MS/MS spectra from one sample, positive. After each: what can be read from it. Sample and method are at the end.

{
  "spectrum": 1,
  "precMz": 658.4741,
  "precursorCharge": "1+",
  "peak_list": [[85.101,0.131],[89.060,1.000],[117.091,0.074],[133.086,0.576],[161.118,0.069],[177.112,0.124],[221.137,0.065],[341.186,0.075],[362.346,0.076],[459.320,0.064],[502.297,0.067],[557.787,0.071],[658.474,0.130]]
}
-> C32H68NO12+; most likely C32H64O12 as [M+NH4]+. No structure assigned. Class: Carboxylic acids and derivatives. Retention time: 6.2 min.
Candidates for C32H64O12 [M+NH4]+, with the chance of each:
CCCCCCCCCCCC(=O)OCCOCCOCCOCCOCCOCCOCCOCCOCCOCCO (6%)
CCCCCCCCCCOCCOCCOCCOCCOCCOCCOCCOCCOCCOCCOC(C)=O (5%)
CCCCCCCCCCCCOCCOCCOCCOCCOCCOCCOCCOCCOCCOCC(=O)O (4%)
CCCCCCCCCCCOCCOCCOCCOCCOCCOCCOCCOCCOCCOCCC(=O)O (in silico) (3%)
something else (82%)
Assigned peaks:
m/z 658.474 C32H68NO12+ precursor
m/z 177.112 C8H17O4+
m/z 161.118 C8H17O3+
m/z 133.086 C6H13O3+
m/z 117.091 C6H13O2+
m/z 89.060 C4H9O2+
m/z 85.101 C6H13+

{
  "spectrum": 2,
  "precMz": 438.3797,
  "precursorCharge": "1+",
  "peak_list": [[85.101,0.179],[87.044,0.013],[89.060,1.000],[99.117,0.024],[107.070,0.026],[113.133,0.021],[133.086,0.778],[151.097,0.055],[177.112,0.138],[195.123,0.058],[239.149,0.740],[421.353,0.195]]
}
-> C23H52NO6+; most likely C23H48O6 as [M+NH4]+. No structure assigned. Class: Organooxygen compounds. Retention time: 6.3 min.
Candidates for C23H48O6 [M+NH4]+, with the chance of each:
2-[2-[2-[2-(2-tridecoxyethoxy)ethoxy]ethoxy]ethoxy]ethanol, CCCCCCCCCCCCCOCCOCCOCCOCCOCCO (30%)
something else (70%)
Assigned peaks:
m/z 421.353 C23H49O6+ loss of NH3
m/z 239.149 C10H23O6+
m/z 195.123 C8H19O5+
m/z 151.097 C6H15O4+
m/z 85.101 C6H13+

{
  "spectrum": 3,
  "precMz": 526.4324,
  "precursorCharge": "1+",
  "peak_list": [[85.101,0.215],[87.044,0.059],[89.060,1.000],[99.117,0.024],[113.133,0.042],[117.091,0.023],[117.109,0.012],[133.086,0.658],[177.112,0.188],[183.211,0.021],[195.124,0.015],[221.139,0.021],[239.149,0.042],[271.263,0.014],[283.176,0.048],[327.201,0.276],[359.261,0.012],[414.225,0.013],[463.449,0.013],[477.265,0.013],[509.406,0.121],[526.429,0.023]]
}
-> C27H60NO8+; most likely C27H56O8 as [M+NH4]+. No structure assigned. Class: Organooxygen compounds. Retention time: 6.3 min.
Candidates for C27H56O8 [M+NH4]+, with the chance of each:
CCCCCCCCCCCCCOCCOCCOCCOCCOCCOCCOCCO (19%)
CCCCCCCCCCCC(C)OCCOCCOCCOCCOCCOCCOCCO (in silico) (10%)
something else (71%)
Assigned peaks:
m/z 526.429 C27H60NO8+ precursor
m/z 509.406 C27H57O8+ loss of NH3
m/z 327.201 C14H31O8+
m/z 283.176 C12H27O7+
m/z 239.149 C10H23O6+
m/z 113.133 C8H17+
m/z 87.044 C4H7O2+
m/z 85.101 C6H13+

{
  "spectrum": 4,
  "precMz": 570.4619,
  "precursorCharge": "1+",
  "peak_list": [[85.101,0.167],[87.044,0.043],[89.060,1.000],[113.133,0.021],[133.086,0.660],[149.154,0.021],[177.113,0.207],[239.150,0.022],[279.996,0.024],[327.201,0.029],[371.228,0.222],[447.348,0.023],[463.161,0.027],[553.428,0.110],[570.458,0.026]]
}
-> C29H64NO9+; most likely C29H60O9 as [M+NH4]+. No structure assigned. Class: Organooxygen compounds. Retention time: 6.3 min.
Candidates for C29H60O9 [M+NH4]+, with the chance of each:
CCCCCCCCCCCC(C)OCCOCCOCCOCCOCCOCCOCCOCCO (26%)
CCCCCCCCCCCCCOCCOCCOCCOCCOCCOCCOCCOCCO (14%)
CCCCCCCCCCC(CC)OCCOCCOCCOCCOCCOCCOCCOCCO (in silico) (4%)
CCCCCCC(CCCCCC)OCCOCCOCCOCCOCCOCCOCCOCCO (in silico) (3%)
something else (53%)
Assigned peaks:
m/z 570.458 C29H64NO9+ precursor
m/z 371.228 C16H35O9+
m/z 177.113 C8H17O4+
m/z 133.086 C6H13O3+
m/z 89.060 C4H9O2+
m/z 87.044 C4H7O2+
m/z 85.101 C6H13+

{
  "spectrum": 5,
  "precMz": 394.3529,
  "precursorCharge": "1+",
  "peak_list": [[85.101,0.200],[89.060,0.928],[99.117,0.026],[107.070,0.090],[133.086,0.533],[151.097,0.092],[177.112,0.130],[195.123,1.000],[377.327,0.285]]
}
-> C21H48NO5+; most likely C21H44O5 as [M+NH4]+. No structure assigned. Retention time: 6.3 min.
Candidates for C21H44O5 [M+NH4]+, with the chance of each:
2-[2-[2-(2-tridecoxyethoxy)ethoxy]ethoxy]ethanol, CCCCCCCCCCCCCOCCOCCOCCOCCO (13%)
2-[2-[2-(2-tridecan-7-yloxyethoxy)ethoxy]ethoxy]ethanol, CCCCCCC(CCCCCC)OCCOCCOCCOCCO (6%)
CCCCCCCCCCCC(C)OCCOCCOCCOCCO (in silico) (4%)
something else (77%)
Assigned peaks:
m/z 377.327 C21H45O5+ loss of NH3
m/z 195.123 C8H19O5+
m/z 151.097 C6H15O4+
m/z 107.070 C4H11O3+
m/z 85.101 C6H13+

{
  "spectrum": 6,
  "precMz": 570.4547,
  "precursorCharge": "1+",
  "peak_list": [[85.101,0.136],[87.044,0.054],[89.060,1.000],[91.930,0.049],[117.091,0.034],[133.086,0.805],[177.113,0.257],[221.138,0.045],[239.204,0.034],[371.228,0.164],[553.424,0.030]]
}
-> C29H64NO9+; most likely C29H60O9 as [M+NH4]+. No structure assigned. Class: Organooxygen compounds. Retention time: 6.3 min.
Candidates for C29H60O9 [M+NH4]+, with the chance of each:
CCCCCCCCCCCC(C)OCCOCCOCCOCCOCCOCCOCCOCCO (26%)
CCCCCCCCCCCCCOCCOCCOCCOCCOCCOCCOCCOCCO (14%)
CCCCCCCCCCC(CC)OCCOCCOCCOCCOCCOCCOCCOCCO (in silico) (4%)
CCCCCCC(CCCCCC)OCCOCCOCCOCCOCCOCCOCCOCCO (in silico) (3%)
something else (53%)
Assigned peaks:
m/z 371.228 C16H35O9+
m/z 221.138 C10H21O5+
m/z 177.113 C8H17O4+
m/z 133.086 C6H13O3+
m/z 89.060 C4H9O2+
m/z 87.044 C4H7O2+
m/z 85.101 C6H13+

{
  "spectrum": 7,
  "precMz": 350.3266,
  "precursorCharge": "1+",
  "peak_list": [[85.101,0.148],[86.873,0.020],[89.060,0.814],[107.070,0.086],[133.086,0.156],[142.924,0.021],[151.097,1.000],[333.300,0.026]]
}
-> C19H44NO4+; most likely C19H40O4 as [M+NH4]+. No structure assigned. Retention time: 6.4 min.
Candidates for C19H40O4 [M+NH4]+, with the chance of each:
2-[2-(2-tridecoxyethoxy)ethoxy]ethanol, CCCCCCCCCCCCCOCCOCCOCCO (50%)
2-[2-(2-tridecan-2-yloxyethoxy)ethoxy]ethanol, CCCCCCCCCCCC(C)OCCOCCOCCO (9%)
something else (41%)
Assigned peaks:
m/z 151.097 C6H15O4+
m/z 107.070 C4H11O3+
m/z 85.101 C6H13+

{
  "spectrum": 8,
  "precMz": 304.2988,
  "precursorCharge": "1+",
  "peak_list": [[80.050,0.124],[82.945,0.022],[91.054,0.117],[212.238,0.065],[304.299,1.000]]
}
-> Composition C21H38N+; not identified further. Class: Benzene and substituted derivatives. Retention time: 8.1 min.
Assigned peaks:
m/z 304.299 C21H38N+ precursor
m/z 212.238 C14H30N+ loss of C7H8
m/z 91.054 C7H7+
m/z 80.050 C5H6N+

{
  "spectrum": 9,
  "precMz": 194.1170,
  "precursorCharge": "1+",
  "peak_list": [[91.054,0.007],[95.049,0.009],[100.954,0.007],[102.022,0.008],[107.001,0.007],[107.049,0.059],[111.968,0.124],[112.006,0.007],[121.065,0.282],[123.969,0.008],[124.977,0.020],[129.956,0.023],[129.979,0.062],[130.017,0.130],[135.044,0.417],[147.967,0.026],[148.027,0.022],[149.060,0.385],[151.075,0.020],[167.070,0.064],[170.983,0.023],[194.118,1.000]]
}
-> Composition C11H16NO2+; not identified further. Retention time: 8.1 min.
Assigned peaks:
m/z 194.118 C11H16NO2+ precursor
m/z 151.075 C9H11O2+ loss of C2H5N
m/z 149.060 C9H9O2+ loss of C2H7N
m/z 135.044 C8H7O2+ loss of C3H9N
m/z 121.065 C8H9O+ loss of C3H7NO
m/z 107.049 C7H7O+ loss of C4H9NO

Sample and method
Acquired on: Q-Exactive
Run type: blank
Method: positive mode
Study: DOM Scripps Pier - 02162016 - concentration
